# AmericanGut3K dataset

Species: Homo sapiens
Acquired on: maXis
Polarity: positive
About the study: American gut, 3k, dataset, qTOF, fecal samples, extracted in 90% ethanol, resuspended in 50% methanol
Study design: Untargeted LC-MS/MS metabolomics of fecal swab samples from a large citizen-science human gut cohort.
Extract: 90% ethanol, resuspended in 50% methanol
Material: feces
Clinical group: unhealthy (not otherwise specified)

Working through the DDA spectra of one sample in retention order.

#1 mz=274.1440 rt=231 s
115.0545   10 "C9H7+"
123.0446   8 "C7H7O2+"
133.0649   8 "C9H9O+"
143.0473   5
147.0448   9 "C9H7O2+"
152.1069   7 "C9H14NO+"
161.0605   11 "C10H9O2+"
171.0466   8
189.0549   54 "C11H9O3+ loss of C5H11N"
274.1438   100 "precursor"
-> Composition C16H20NO3+; not identified further.

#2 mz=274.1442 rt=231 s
115.0538   6 "C9H7+"
123.0441   7 "C7H7O2+"
133.0648   3 "C9H9O+"
143.0492   4 "C10H7O+"
147.0441   6 "C9H7O2+"
161.0600   8 "C10H9O2+"
171.0448   5 "C11H7O2+"
189.0547   44 "C11H9O3+ loss of C5H11N"
190.0592   5
274.1434   100 "precursor"
-> Composition C16H20NO3+; not identified further.

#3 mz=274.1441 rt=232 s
115.0543   5 "C9H7+"
123.0443   6 "C7H7O2+"
143.0494   4 "C10H7O+"
147.0446   6 "C9H7O2+"
152.1067   3 "C9H14NO+"
161.0603   7 "C10H9O2+"
171.0449   4 "C11H7O2+"
189.0550   40 "C11H9O3+ loss of C5H11N"
190.0586   5
274.1444   100 "precursor"
-> Composition C16H20NO3+; not identified further.

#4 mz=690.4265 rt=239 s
89.0593   10 "C4H9O2+"
133.0857   33 "C6H13O3+"
177.1122   10 "C8H17O4+"
215.1285   100 "C11H19O4+"
241.1442   13 "C13H21O4+"
259.1550   17 "C13H23O5+"
303.1830   28 "C18H25NO3+•"
673.3986   10 "C31H61O15+ loss of NH3"
688.3632   8
690.4260   54 "precursor"
-> Composition C31H64NO15+; not identified further.

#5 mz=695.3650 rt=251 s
208.0974   16 "C11H14NO3+"
252.1284   14
264.1260   11
280.1187   100 "C15H14N5O+"
301.1590   20
343.1645   15
387.1907   19
405.2018   28
427.1832   11
695.3665   18 "precursor"
-> Level 4: C36H45F3N8O3 | [M+H]+.

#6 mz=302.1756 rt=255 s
86.0965   19 "C5H12N+"
112.0749   9 "C6H10NO+"
131.0484   36 "C9H7O+"
138.0891   9
148.0785   12
149.0595   31 "C9H9O2+"
154.1185   6
178.8730   6
273.1534   6
302.1764   100 "precursor"
-> Composition C18H24NO3+; not identified further.

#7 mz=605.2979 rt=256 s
166.0860   34 "C9H12NO2+"
291.1710   20 "C16H23N2O3+"
299.1384   67 "C17H19N2O3+"
301.1545   29 "C17H21N2O3+"
303.1712   16 "C17H23N2O3+"
452.2163   20 "C25H30N3O5+"
480.2148   100
481.2198   34
587.2916   58
605.2891   27
-> Ion C33H41N4O7+, likely [M+H]+ of C33H40N4O7; structure open.

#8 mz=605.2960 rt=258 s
133.0890   21 "C9H11N+•"
180.1012   33 "C10H14NO2+"
299.1365   94
300.1455   21 "C14H22NO6+"
301.1559   84 "C17H21N2O3+"
303.1700   27 "C17H23N2O3+"
452.2100   27 "C29H28N2O3+•"
480.2133   100 "C26H30N3O6+"
481.2173   46
587.2861   54 "C33H39N4O6+ loss of H2O"
-> Ion C33H41N4O7+, likely [M+H]+ of C33H40N4O7; structure open.

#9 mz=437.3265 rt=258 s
159.1154   23
199.1486   30 "C15H19+"
213.1634   39 "C16H21+"
221.1551   22
365.2852   50 "C26H37O+ loss of H8O4"
383.2936   100 "C26H39O2+ loss of 3 H2O"
401.3035   75 "C26H41O3+ loss of 2 H2O"
402.3110   25
419.3162   34 "C26H43O4+ loss of H2O"
437.3260   41 "precursor"
-> Composition C26H45O5+; not identified further.
Possible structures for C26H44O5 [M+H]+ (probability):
  CC(CCCCC(=O)O)C1CCC2C3C(O)C(O)C4CC(O)CCC4(C)C3CCC12C 0.15
  CCC1C(O)C2C3CCC(C(C)CCC(=O)O)C3(C)CC(O)C2C2(C)CCC(O)CC12 0.13
  CCC1C(O)C2C(CC(O)C3(C)C(C(C)CCC(=O)O)CCC23)C2(C)CCC(O)CC12 0.09
  not listed 0.63

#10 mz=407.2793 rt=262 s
213.1645   16 "C16H21+"
243.1392   21
307.2420   22 "C23H31+"
335.2366   16 "C24H31O+ loss of H8O4"
353.2480   100 "C24H33O2+ loss of 3 H2O"
354.2523   23
371.2586   38 "C24H35O3+ loss of 2 H2O"
372.2625   11
389.2683   38 "C24H37O4+ loss of H2O"
407.2787   17 "precursor"
-> Tentative: 3-alpha-7-beta-12-keto (C24H38O5, [M+H]+), CC(CCC(=O)O)C1CCC2C3C(O)CC4CC(O)CCC4(C)C3CC(=O)C12C, or a close isomer.

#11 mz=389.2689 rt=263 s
199.1466   18
243.1379   31 "C16H19O2+"
245.1501   17
271.1662   20
307.2425   25 "C23H31+ loss of CH6O4"
335.2378   26 "C24H31O+ loss of 3 H2O"
353.2484   100 "C24H33O2+ loss of 2 H2O"
354.2477   27
371.2579   37 "C24H35O3+ loss of H2O"
389.2690   52 "precursor"
-> Composition C24H37O4+; not identified further. Likely class: Steroids and steroid derivatives.
Possible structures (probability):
  3,12-Diketocholanic acid, CC(CCC(=O)O)C1CCC2C3CCC4CC(=O)CCC4(C)C3CC(=O)C12C as [M+H]+ 0.10
  1beta-Hydroxycholic acid, CC(CCC(=O)O)C1CCC2C3C(O)CC4CC(O)CC(O)C4(C)C3CC(O)C12C as [M+H-2H2O]+ 0.06
  7-Ketodeoxycholic acid, CC(CCC(=O)O)C1CCC2C3C(=O)CC4CC(O)CCC4(C)C3CC(O)C12C as [M+H-H2O]+ 0.06
  not listed 0.78

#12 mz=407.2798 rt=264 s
213.1635   15 "C16H21+"
243.1372   22
307.2419   24 "C23H31+"
335.2373   18 "C24H31O+ loss of H8O4"
353.2480   100 "C24H33O2+ loss of 3 H2O"
354.2503   23
371.2591   51 "C24H35O3+ loss of 2 H2O"
389.2702   58 "C24H37O4+ loss of H2O"
390.2734   13
407.2783   25 "precursor"
-> Formula C24H38O5, ion [M+H]+. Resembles 3-alpha-7-beta-12-keto (CC(CCC(=O)O)C1CCC2C3C(O)CC4CC(O)CCC4(C)C3CC(=O)C12C) but not peak for peak; possibly an isomer. Could also be 7-Ketodeoxycholic acid (CC(CCC(=O)O)C1CCC2C3C(=O)CC4CC(O)CCC4(C)C3CC(O)C12C).
